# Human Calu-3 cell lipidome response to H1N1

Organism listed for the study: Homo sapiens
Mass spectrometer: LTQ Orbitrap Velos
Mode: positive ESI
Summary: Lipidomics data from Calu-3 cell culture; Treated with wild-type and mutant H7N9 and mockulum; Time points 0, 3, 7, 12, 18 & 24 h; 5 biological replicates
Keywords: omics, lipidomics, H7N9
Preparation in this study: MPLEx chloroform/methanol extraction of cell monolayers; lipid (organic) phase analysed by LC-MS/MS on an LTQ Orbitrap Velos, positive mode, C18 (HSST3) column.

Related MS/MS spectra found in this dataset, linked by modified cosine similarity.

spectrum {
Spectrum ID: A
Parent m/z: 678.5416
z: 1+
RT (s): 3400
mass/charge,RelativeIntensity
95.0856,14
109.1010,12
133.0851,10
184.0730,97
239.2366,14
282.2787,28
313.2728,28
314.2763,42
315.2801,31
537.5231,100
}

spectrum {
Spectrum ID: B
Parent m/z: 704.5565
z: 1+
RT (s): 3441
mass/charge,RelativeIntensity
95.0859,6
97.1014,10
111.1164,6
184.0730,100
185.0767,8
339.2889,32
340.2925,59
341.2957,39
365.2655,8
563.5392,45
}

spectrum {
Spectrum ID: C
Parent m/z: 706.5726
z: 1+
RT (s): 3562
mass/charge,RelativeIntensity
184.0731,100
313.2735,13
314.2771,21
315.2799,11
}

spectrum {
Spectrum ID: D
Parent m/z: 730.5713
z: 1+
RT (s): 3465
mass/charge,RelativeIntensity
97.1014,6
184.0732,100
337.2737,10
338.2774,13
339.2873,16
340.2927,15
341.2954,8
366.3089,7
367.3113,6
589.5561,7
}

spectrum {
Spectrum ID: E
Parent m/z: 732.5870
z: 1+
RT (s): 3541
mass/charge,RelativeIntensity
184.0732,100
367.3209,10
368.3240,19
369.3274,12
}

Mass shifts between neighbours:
E vs B: delta m/z 28.0305, +C2H4
E vs C: delta m/z 26.0143, +C2H2
E vs D: delta m/z 2.0157, +H2
B vs A: delta m/z 26.0148, +C2H2

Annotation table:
E: [M+H]+ of PC O-33:1, C41H82NO7P (rule-based lipid annotation).
B: Formula only (level 4): ion C39H79NO7P+; adduct uncertain.
C: ether phosphatidylcholine; PC O-31:0; C39H80NO7P; [M+H]+.
D: The ion is best explained as C41H81NO7P+.
A: The ion is C37H77NO7P+. Class: Glycerophospholipids. Estimated probability 0.99.
